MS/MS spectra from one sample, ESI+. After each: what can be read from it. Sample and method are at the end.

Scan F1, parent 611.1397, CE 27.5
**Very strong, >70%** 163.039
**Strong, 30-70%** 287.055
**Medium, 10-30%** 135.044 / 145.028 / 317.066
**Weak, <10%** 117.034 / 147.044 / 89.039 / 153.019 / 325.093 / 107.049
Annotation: Composition C30H27O14+; not identified further.
Peak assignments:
- m/z 317.066 C16H13O7+
- m/z 287.055 C15H11O6+
- m/z 163.039 C9H7O3+
- m/z 147.044 C9H7O2+
- m/z 145.028 C9H5O2+
- m/z 135.044 C8H7O2+
- m/z 117.034 C8H5O+
- m/z 89.039 C7H5+

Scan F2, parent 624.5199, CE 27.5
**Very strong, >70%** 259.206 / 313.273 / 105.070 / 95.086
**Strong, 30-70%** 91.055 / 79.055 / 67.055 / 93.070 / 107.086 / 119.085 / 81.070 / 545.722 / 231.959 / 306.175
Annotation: Ion formula probably C37H70NO6+.
Peak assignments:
- m/z 313.273 C19H37O3+
- m/z 259.206 C18H27O+
- m/z 119.085 C9H11+
- m/z 107.086 C8H11+
- m/z 105.070 C8H9+
- m/z 95.086 C7H11+
- m/z 93.070 C7H9+
- m/z 91.055 C7H7+
- m/z 81.070 C6H9+
- m/z 79.055 C6H7+
- m/z 67.055 C5H7+

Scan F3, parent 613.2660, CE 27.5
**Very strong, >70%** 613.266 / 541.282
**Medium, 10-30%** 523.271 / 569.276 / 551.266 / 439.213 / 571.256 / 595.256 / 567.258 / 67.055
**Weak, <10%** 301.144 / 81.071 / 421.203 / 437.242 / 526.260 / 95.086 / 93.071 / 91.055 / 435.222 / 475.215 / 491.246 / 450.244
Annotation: C34H37N4O7+; most likely C34H36N4O7 as [M+H]+. No structure assigned.
Peak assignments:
- m/z 613.266 precursor
- m/z 595.256 C34H35N4O6+ (H2O lost)
- m/z 571.256 C32H35N4O6+ (C2H2O lost)
- m/z 569.276 C33H37N4O5+ (CO2 lost)
- m/z 551.266 C33H35N4O4+ (CH2O3 lost)
- m/z 541.282 C32H37N4O4+ (C2O3 lost)
- m/z 526.260 C33H36NO5+ (CHN3O2 lost)
- m/z 523.271 C32H35N4O3+ (C2H2O4 lost)
- m/z 450.244 C31H32NO2+
- m/z 421.203 C27H25N4O+
- m/z 301.144 C18H21O4+
- m/z 95.086 C7H11+
- m/z 93.071 C7H9+
- m/z 91.055 C7H7+
- m/z 81.071 C6H9+
- m/z 67.055 C5H7+

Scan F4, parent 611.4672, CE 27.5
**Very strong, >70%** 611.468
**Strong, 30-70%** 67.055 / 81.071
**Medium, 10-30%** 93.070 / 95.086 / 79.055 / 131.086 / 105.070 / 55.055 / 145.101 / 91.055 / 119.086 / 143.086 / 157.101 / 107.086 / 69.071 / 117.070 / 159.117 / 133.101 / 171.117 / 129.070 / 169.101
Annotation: Composition C39H63O5+; not identified further.
Peak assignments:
- m/z 611.468 precursor
- m/z 171.117 C13H15+
- m/z 169.101 C13H13+
- m/z 159.117 C12H15+
- m/z 157.101 C12H13+
- m/z 145.101 C11H13+
- m/z 143.086 C11H11+
- m/z 133.101 C10H13+
- m/z 131.086 C10H11+
- m/z 129.070 C10H9+
- m/z 119.086 C9H11+
- m/z 117.070 C9H9+
- m/z 107.086 C8H11+
- m/z 105.070 C8H9+
- m/z 95.086 C7H11+
- m/z 93.070 C7H9+
- m/z 91.055 C7H7+
- m/z 81.071 C6H9+
- m/z 79.055 C6H7+
- m/z 69.071 C5H9+
- m/z 67.055 C5H7+
- m/z 55.055 C4H7+

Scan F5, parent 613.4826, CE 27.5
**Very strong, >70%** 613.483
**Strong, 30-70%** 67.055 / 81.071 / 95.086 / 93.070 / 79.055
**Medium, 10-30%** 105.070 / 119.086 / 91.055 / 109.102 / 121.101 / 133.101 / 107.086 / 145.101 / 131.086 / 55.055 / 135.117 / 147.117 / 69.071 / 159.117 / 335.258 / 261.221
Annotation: C39H65O5+; most likely C39H64O5 as [M+H]+. No structure assigned. Likely class: Glycerolipids.
Peak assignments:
- m/z 613.483 precursor
- m/z 335.258 C21H35O3+
- m/z 261.221 C18H29O+
- m/z 159.117 C12H15+
- m/z 147.117 C11H15+
- m/z 145.101 C11H13+
- m/z 135.117 C10H15+
- m/z 133.101 C10H13+
- m/z 131.086 C10H11+
- m/z 121.101 C9H13+
- m/z 119.086 C9H11+
- m/z 109.102 C8H13+
- m/z 107.086 C8H11+
- m/z 105.070 C8H9+
- m/z 95.086 C7H11+
- m/z 93.070 C7H9+
- m/z 91.055 C7H7+
- m/z 81.071 C6H9+
- m/z 79.055 C6H7+
- m/z 69.071 C5H9+
- m/z 67.055 C5H7+
- m/z 55.055 C4H7+

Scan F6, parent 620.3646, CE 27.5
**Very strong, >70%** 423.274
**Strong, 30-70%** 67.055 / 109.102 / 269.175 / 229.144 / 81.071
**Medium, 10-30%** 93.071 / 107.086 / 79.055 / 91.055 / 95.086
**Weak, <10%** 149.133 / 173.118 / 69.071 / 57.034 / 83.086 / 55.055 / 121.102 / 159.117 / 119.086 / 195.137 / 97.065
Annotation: C30H54NO12+; most likely C30H50O12 as [M+NH4]+. No structure assigned.
Peak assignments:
- m/z 423.274 C24H39O6+
- m/z 269.175 C15H25O4+
- m/z 229.144 C12H21O4+
- m/z 195.137 C12H19O2+
- m/z 173.118 C9H17O3+
- m/z 159.117 C12H15+
- m/z 149.133 C11H17+
- m/z 121.102 C9H13+
- m/z 119.086 C9H11+
- m/z 109.102 C8H13+
- m/z 107.086 C8H11+
- m/z 97.065 C6H9O+
- m/z 95.086 C7H11+
- m/z 93.071 C7H9+
- m/z 91.055 C7H7+
- m/z 83.086 C6H11+
- m/z 81.071 C6H9+
- m/z 79.055 C6H7+
- m/z 69.071 C5H9+
- m/z 67.055 C5H7+
- m/z 57.034 C3H5O+
- m/z 55.055 C4H7+

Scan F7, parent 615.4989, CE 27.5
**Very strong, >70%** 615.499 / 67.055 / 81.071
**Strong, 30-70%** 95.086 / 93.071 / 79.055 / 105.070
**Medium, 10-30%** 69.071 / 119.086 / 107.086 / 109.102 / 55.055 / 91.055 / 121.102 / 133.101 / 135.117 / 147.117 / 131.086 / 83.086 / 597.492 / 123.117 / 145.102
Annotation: C39H67O5+; most likely C39H66O5 as [M+H]+. No structure assigned.
Peak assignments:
- m/z 615.499 precursor
- m/z 147.117 C11H15+
- m/z 145.102 C11H13+
- m/z 135.117 C10H15+
- m/z 133.101 C10H13+
- m/z 131.086 C10H11+
- m/z 123.117 C9H15+
- m/z 121.102 C9H13+
- m/z 119.086 C9H11+
- m/z 109.102 C8H13+
- m/z 107.086 C8H11+
- m/z 105.070 C8H9+
- m/z 95.086 C7H11+
- m/z 93.071 C7H9+
- m/z 91.055 C7H7+
- m/z 83.086 C6H11+
- m/z 81.071 C6H9+
- m/z 79.055 C6H7+
- m/z 69.071 C5H9+
- m/z 67.055 C5H7+
- m/z 55.055 C4H7+

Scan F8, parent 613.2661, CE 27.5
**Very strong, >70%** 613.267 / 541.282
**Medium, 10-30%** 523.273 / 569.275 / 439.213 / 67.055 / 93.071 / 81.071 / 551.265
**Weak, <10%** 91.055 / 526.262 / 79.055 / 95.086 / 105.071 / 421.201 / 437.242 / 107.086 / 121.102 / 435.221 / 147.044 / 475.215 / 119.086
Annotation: C34H37N4O7+; most likely C34H36N4O7 as [M+H]+. No structure assigned. Likely class: Tetrapyrroles and derivatives.
Peak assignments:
- m/z 613.267 precursor
- m/z 569.275 C33H37N4O5+ (CO2 lost)
- m/z 551.265 C33H35N4O4+ (CH2O3 lost)
- m/z 541.282 C32H37N4O4+ (C2O3 lost)
- m/z 523.273 C32H35N4O3+ (C2H2O4 lost)
- m/z 421.201 C26H29O5+
- m/z 147.044 C9H7O2+
- m/z 121.102 C9H13+
- m/z 119.086 C9H11+
- m/z 107.086 C8H11+
- m/z 105.071 C8H9+
- m/z 95.086 C7H11+
- m/z 93.071 C7H9+
- m/z 91.055 C7H7+
- m/z 81.071 C6H9+
- m/z 79.055 C6H7+
- m/z 67.055 C5H7+

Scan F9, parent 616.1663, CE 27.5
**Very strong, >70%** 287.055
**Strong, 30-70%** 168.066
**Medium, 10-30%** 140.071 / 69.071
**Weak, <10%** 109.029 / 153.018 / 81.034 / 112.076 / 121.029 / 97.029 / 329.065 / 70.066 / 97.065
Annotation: Composition C29H30NO14+; not identified further.
Peak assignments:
- m/z 287.055 C15H11O6+
- m/z 168.066 C8H10NO3+
- m/z 153.018 C7H5O4+
- m/z 140.071 C7H10NO2+
- m/z 109.029 C6H5O2+
- m/z 81.034 C5H5O+
- m/z 69.071 C5H9+

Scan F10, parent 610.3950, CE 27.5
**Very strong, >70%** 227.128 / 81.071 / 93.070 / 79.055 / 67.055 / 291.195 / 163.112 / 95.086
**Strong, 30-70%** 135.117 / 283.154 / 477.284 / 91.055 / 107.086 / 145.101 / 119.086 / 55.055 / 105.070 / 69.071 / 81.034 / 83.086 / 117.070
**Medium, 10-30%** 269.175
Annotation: C33H56NO9+; most likely C33H52O9 as [M+NH4]+. No structure assigned.
Peak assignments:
- m/z 477.284 C27H41O7+
- m/z 291.195 C18H27O3+
- m/z 283.154 C15H23O5+
- m/z 269.175 C15H25O4+
- m/z 227.128 C12H19O4+
- m/z 163.112 C11H15O+
- m/z 145.101 C11H13+
- m/z 135.117 C10H15+
- m/z 119.086 C9H11+
- m/z 117.070 C9H9+
- m/z 107.086 C8H11+
- m/z 105.070 C8H9+
- m/z 95.086 C7H11+
- m/z 93.070 C7H9+
- m/z 91.055 C7H7+
- m/z 83.086 C6H11+
- m/z 81.071 C6H9+
- m/z 81.034 C5H5O+
- m/z 79.055 C6H7+
- m/z 69.071 C5H9+
- m/z 67.055 C5H7+
- m/z 55.055 C4H7+

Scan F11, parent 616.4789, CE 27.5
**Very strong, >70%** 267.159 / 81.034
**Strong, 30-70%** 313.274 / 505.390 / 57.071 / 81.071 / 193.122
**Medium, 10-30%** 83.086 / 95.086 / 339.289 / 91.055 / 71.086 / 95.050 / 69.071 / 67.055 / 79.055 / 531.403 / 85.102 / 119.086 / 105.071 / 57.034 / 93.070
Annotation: C34H66NO8+; most likely C34H62O8 as [M+NH4]+. No structure assigned.
Peak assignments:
- m/z 505.390 C31H53O5+
- m/z 339.289 C21H39O3+
- m/z 313.274 C19H37O3+
- m/z 267.159 C15H23O4+
- m/z 193.122 C12H17O2+
- m/z 119.086 C9H11+
- m/z 105.071 C8H9+
- m/z 95.086 C7H11+
- m/z 95.050 C6H7O+
- m/z 93.070 C7H9+
- m/z 91.055 C7H7+
- m/z 85.102 C6H13+
- m/z 83.086 C6H11+
- m/z 81.071 C6H9+
- m/z 81.034 C5H5O+
- m/z 79.055 C6H7+
- m/z 71.086 C5H11+
- m/z 69.071 C5H9+
- m/z 67.055 C5H7+
- m/z 57.071 C4H9+
- m/z 57.034 C3H5O+

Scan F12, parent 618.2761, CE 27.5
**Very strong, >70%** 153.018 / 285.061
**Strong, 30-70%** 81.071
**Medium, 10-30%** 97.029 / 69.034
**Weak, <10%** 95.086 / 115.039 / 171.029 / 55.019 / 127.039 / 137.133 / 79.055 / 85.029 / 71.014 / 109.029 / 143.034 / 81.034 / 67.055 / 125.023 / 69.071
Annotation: C28H44NO14+; most likely C28H40O14 as [M+NH4]+. No structure assigned.
Peak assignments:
- m/z 285.061 C12H13O8+
- m/z 171.029 C7H7O5+
- m/z 153.018 C7H5O4+
- m/z 137.133 C10H17+
- m/z 127.039 C6H7O3+
- m/z 115.039 C5H7O3+
- m/z 97.029 C5H5O2+
- m/z 95.086 C7H11+
- m/z 85.029 C4H5O2+
- m/z 81.071 C6H9+
- m/z 79.055 C6H7+
- m/z 69.034 C4H5O+
- m/z 55.019 C3H3O+

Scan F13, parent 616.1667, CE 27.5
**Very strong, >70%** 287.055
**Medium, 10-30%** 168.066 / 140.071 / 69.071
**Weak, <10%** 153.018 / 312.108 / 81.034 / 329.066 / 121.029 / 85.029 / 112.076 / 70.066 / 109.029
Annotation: Composition C29H30NO14+; not identified further.
Peak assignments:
- m/z 312.108 C14H18NO7+
- m/z 287.055 C15H11O6+
- m/z 168.066 C8H10NO3+
- m/z 153.018 C7H5O4+
- m/z 140.071 C7H10NO2+
- m/z 69.071 C5H9+

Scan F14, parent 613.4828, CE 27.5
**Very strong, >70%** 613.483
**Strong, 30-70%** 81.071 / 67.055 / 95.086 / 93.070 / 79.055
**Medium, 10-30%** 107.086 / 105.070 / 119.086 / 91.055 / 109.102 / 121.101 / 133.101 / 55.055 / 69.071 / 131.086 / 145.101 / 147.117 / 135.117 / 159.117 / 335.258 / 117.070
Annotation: C39H65O5+; most likely C39H64O5 as [M+H]+. No structure assigned.
Peak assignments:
- m/z 613.483 precursor
- m/z 335.258 C21H35O3+
- m/z 159.117 C12H15+
- m/z 147.117 C11H15+
- m/z 145.101 C11H13+
- m/z 135.117 C10H15+
- m/z 133.101 C10H13+
- m/z 131.086 C10H11+
- m/z 121.101 C9H13+
- m/z 119.086 C9H11+
- m/z 117.070 C9H9+
- m/z 109.102 C8H13+
- m/z 107.086 C8H11+
- m/z 105.070 C8H9+
- m/z 95.086 C7H11+
- m/z 93.070 C7H9+
- m/z 91.055 C7H7+
- m/z 81.071 C6H9+
- m/z 79.055 C6H7+
- m/z 69.071 C5H9+
- m/z 67.055 C5H7+
- m/z 55.055 C4H7+

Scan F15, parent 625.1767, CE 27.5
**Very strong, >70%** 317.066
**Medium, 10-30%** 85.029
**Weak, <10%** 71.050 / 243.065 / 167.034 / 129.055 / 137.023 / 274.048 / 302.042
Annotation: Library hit: isorhamnetin-3-O-rutinoside; C28H32O16; [M+H]+; C1(O)C(C)OC(OCC2OC(Oc3c(-c4ccc(O)c(OC)c4)oc4cc(O)cc(O)c4c3=O)C(O)C(O)C2O)C(O)C1O. Alternative with the same formula: Isorhamnetin 3-O-neohesperidoside (COc1cc(-c2oc3cc(O)cc(O)c3c(=O)c2OC2OC(CO)C(O)C(O)C2OC2OC(C)C(O)C(O)C2O)ccc1O). (Phenylpropanoids and polyketides / Flavonoids). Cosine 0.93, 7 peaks.
Peak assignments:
- m/z 317.066 C16H13O7+
- m/z 129.055 C6H9O3+
- m/z 85.029 C4H5O2+
- m/z 71.050 C4H7O+

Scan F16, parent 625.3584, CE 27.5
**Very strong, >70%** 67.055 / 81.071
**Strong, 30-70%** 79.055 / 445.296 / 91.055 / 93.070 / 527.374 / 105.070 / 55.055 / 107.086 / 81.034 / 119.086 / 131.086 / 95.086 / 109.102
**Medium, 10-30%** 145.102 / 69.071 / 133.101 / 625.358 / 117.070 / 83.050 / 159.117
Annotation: Composition C33H53O11+; not identified further.
Peak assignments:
- m/z 625.358 precursor
- m/z 445.296 C27H41O5+
- m/z 159.117 C12H15+
- m/z 145.102 C11H13+
- m/z 133.101 C10H13+
- m/z 131.086 C10H11+
- m/z 119.086 C9H11+
- m/z 117.070 C9H9+
- m/z 109.102 C8H13+
- m/z 107.086 C8H11+
- m/z 105.070 C8H9+
- m/z 95.086 C7H11+
- m/z 93.070 C7H9+
- m/z 91.055 C7H7+
- m/z 83.050 C5H7O+
- m/z 81.071 C6H9+
- m/z 81.034 C5H5O+
- m/z 79.055 C6H7+
- m/z 69.071 C5H9+
- m/z 67.055 C5H7+
- m/z 55.055 C4H7+

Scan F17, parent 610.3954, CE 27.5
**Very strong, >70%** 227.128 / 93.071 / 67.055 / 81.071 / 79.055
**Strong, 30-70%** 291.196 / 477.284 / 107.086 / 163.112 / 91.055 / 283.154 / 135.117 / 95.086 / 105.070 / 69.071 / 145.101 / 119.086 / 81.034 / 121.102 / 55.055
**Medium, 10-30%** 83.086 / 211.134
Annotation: C33H56NO9+; most likely C33H52O9 as [M+NH4]+. No structure assigned.
Peak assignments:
- m/z 477.284 C27H41O7+
- m/z 291.196 C18H27O3+
- m/z 283.154 C15H23O5+
- m/z 227.128 C12H19O4+
- m/z 211.134 C12H19O3+
- m/z 163.112 C11H15O+
- m/z 145.101 C11H13+
- m/z 135.117 C10H15+
- m/z 121.102 C9H13+
- m/z 119.086 C9H11+
- m/z 107.086 C8H11+
- m/z 105.070 C8H9+
- m/z 95.086 C7H11+
- m/z 93.071 C7H9+
- m/z 91.055 C7H7+
- m/z 83.086 C6H11+
- m/z 81.071 C6H9+
- m/z 81.034 C5H5O+
- m/z 79.055 C6H7+
- m/z 69.071 C5H9+
- m/z 67.055 C5H7+
- m/z 55.055 C4H7+

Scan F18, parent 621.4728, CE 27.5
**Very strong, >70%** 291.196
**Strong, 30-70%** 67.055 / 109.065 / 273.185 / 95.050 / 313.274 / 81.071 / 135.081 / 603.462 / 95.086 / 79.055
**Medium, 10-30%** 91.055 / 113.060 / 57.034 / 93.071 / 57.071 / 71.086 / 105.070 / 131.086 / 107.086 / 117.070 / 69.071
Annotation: Composition C37H65O7+; not identified further.
Peak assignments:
- m/z 603.462 C37H63O6+ (H2O lost)
- m/z 313.274 C19H37O3+
- m/z 291.196 C18H27O3+
- m/z 273.185 C18H25O2+
- m/z 135.081 C9H11O+
- m/z 131.086 C10H11+
- m/z 117.070 C9H9+
- m/z 113.060 C6H9O2+
- m/z 109.065 C7H9O+
- m/z 107.086 C8H11+
- m/z 105.070 C8H9+
- m/z 95.086 C7H11+
- m/z 95.050 C6H7O+
- m/z 93.071 C7H9+
- m/z 91.055 C7H7+
- m/z 81.071 C6H9+
- m/z 79.055 C6H7+
- m/z 71.086 C5H11+
- m/z 69.071 C5H9+
- m/z 67.055 C5H7+
- m/z 57.071 C4H9+
- m/z 57.034 C3H5O+

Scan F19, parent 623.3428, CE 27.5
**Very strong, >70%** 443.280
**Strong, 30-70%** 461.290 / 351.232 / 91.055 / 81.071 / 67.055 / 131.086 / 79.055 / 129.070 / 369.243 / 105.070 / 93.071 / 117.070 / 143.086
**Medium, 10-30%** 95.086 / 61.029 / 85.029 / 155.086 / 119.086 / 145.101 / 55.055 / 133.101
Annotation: Composition C33H51O11+; not identified further.
Peak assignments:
- m/z 461.290 C27H41O6+
- m/z 443.280 C27H39O5+
- m/z 369.243 C24H33O3+
- m/z 351.232 C24H31O2+
- m/z 155.086 C12H11+
- m/z 145.101 C11H13+
- m/z 143.086 C11H11+
- m/z 133.101 C10H13+
- m/z 131.086 C10H11+
- m/z 129.070 C10H9+
- m/z 119.086 C9H11+
- m/z 117.070 C9H9+
- m/z 105.070 C8H9+
- m/z 95.086 C7H11+
- m/z 93.071 C7H9+
- m/z 91.055 C7H7+
- m/z 85.029 C4H5O2+
- m/z 81.071 C6H9+
- m/z 79.055 C6H7+
- m/z 67.055 C5H7+
- m/z 61.029 C2H5O2+
- m/z 55.055 C4H7+

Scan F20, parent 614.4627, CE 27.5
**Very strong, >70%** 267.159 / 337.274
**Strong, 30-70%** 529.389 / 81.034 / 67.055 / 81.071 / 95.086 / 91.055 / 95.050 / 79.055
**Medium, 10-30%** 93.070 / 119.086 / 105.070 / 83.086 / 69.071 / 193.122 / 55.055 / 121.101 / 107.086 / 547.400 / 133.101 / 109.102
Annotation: C34H64NO8+; most likely C34H60O8 as [M+NH4]+. No structure assigned.
Peak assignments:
- m/z 547.400 C33H55O6+ (CH9NO2 lost)
- m/z 529.389 C33H53O5+ (CH11NO3 lost)
- m/z 337.274 C21H37O3+
- m/z 267.159 C15H23O4+
- m/z 193.122 C12H17O2+
- m/z 133.101 C10H13+
- m/z 121.101 C9H13+
- m/z 119.086 C9H11+
- m/z 109.102 C8H13+
- m/z 107.086 C8H11+
- m/z 105.070 C8H9+
- m/z 95.086 C7H11+
- m/z 95.050 C6H7O+
- m/z 93.070 C7H9+
- m/z 91.055 C7H7+
- m/z 83.086 C6H11+
- m/z 81.071 C6H9+
- m/z 81.034 C5H5O+
- m/z 79.055 C6H7+
- m/z 69.071 C5H9+
- m/z 67.055 C5H7+
- m/z 55.055 C4H7+

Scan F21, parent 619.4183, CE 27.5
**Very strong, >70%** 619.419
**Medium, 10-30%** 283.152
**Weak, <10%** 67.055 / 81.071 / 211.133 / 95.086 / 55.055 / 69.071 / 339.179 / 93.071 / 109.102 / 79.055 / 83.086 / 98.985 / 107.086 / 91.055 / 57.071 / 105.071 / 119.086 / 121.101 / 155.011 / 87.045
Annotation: C34H60NaO8+; most likely C34H60O8 as [M+Na]+. No structure assigned.
Peak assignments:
- m/z 619.419 precursor
- m/z 339.179 C16H28NaO6+
- m/z 283.152 C13H24NaO5+
- m/z 211.133 C12H19O3+
- m/z 121.101 C9H13+
- m/z 119.086 C9H11+
- m/z 109.102 C8H13+
- m/z 107.086 C8H11+
- m/z 105.071 C8H9+
- m/z 95.086 C7H11+
- m/z 93.071 C7H9+
- m/z 91.055 C7H7+
- m/z 87.045 C4H7O2+
- m/z 83.086 C6H11+
- m/z 81.071 C6H9+
- m/z 79.055 C6H7+
- m/z 69.071 C5H9+
- m/z 67.055 C5H7+
- m/z 57.071 C4H9+
- m/z 55.055 C4H7+

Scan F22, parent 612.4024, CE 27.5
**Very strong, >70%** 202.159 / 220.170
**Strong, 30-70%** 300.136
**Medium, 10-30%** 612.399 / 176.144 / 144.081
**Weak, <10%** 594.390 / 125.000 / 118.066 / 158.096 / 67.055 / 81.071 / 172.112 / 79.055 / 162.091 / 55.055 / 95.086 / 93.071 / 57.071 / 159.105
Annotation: C33H59NO7P+ fits the precursor and fragments; [M+H]+ of C33H58NO7P. Structure not assigned.
Peak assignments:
- m/z 612.399 precursor
- m/z 300.136 C14H23NO4P+
- m/z 220.170 C14H22NO+
- m/z 202.159 C14H20N+
- m/z 176.144 C12H18N+
- m/z 158.096 C11H12N+
- m/z 144.081 C10H10N+
- m/z 125.000 C2H6O4P+
- m/z 118.066 C8H8N+
- m/z 67.055 C5H7+

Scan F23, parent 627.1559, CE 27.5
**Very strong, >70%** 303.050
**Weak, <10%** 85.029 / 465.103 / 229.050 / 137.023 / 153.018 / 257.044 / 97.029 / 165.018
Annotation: Quercetin 3-O-sophoroside, O=c1c(OC2OC(CO)C(O)C(O)C2OC2OC(CO)C(O)C(O)C2O)c(-c2ccc(O)c(O)c2)oc2cc(O)cc(O)c12 or a close isomer (C27H30O17, [M+H]+). Likely class: Flavonoids.
Candidates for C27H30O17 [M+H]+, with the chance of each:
- q-Gal-glu, O=c1c(OC2OC(CO)C(O)C(O)C2O)c(-c2ccc(O)c(O)c2)oc2cc(OC3OC(CO)C(O)C(O)C3O)cc(O)c12: 0.24
- Quercetin 3-gentiobioside, O=c1c(OC2OC(COC3OC(CO)C(O)C(O)C3O)C(O)C(O)C2O)c(-c2ccc(O)c(O)c2)oc2cc(O)cc(O)c12: 0.07
- Quercetin 3-O-sophoroside, O=c1c(OC2OC(CO)C(O)C(O)C2OC2OC(CO)C(O)C(O)C2O)c(-c2ccc(O)c(O)c2)oc2cc(O)cc(O)c12: 0.07
- Quercetin-3,4'-O-di-beta-glucoside, O=c1c(OC2OC(CO)C(O)C(O)C2O)c(-c2ccc(OC3OC(CO)C(O)C(O)C3O)c(O)c2)oc2cc(O)cc(O)c12: 0.04
- Quercetin 3-beta-laminaribioside, O=c1c(OC2OC(CO)C(O)C(OC3OC(CO)C(O)C(O)C3O)C2O)c(-c2ccc(O)c(O)c2)oc2cc(O)cc(O)c12: 0.04
- something else: 0.54
Peak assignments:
- m/z 465.103 C21H21O12+
- m/z 303.050 C15H11O7+
- m/z 229.050 C13H9O4+
- m/z 85.029 C4H5O2+

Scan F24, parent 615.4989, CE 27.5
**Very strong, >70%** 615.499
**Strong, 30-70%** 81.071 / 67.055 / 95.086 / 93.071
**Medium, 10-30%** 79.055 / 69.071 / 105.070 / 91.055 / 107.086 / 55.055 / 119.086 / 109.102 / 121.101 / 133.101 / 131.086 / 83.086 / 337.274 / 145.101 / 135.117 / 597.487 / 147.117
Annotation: C39H67O5+; most likely C39H66O5 as [M+H]+. No structure assigned.
Peak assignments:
- m/z 615.499 precursor
- m/z 597.487 C39H65O4+ (H2O lost)
- m/z 337.274 C21H37O3+
- m/z 147.117 C11H15+
- m/z 145.101 C11H13+
- m/z 135.117 C10H15+
- m/z 133.101 C10H13+
- m/z 131.086 C10H11+
- m/z 121.101 C9H13+
- m/z 119.086 C9H11+
- m/z 109.102 C8H13+
- m/z 107.086 C8H11+
- m/z 105.070 C8H9+
- m/z 95.086 C7H11+
- m/z 93.071 C7H9+
- m/z 91.055 C7H7+
- m/z 83.086 C6H11+
- m/z 81.071 C6H9+
- m/z 79.055 C6H7+
- m/z 69.071 C5H9+
- m/z 67.055 C5H7+
- m/z 55.055 C4H7+

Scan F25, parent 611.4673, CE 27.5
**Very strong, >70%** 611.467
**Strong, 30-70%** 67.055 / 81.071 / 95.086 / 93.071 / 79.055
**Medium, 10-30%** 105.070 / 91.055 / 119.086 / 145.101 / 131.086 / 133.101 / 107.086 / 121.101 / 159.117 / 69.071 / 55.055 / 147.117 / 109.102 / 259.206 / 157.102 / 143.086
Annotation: Composition C39H63O5+; not identified further.
Peak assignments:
- m/z 611.467 precursor
- m/z 259.206 C18H27O+
- m/z 159.117 C12H15+
- m/z 157.102 C12H13+
- m/z 147.117 C11H15+
- m/z 145.101 C11H13+
- m/z 143.086 C11H11+
- m/z 133.101 C10H13+
- m/z 131.086 C10H11+
- m/z 121.101 C9H13+
- m/z 119.086 C9H11+
- m/z 109.102 C8H13+
- m/z 107.086 C8H11+
- m/z 105.070 C8H9+
- m/z 95.086 C7H11+
- m/z 93.071 C7H9+
- m/z 91.055 C7H7+
- m/z 81.071 C6H9+
- m/z 79.055 C6H7+
- m/z 69.071 C5H9+
- m/z 67.055 C5H7+
- m/z 55.055 C4H7+

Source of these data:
Organism listed for the study: Toxicodendron succedaneum
Mass spectrometer: Q Exactive
Data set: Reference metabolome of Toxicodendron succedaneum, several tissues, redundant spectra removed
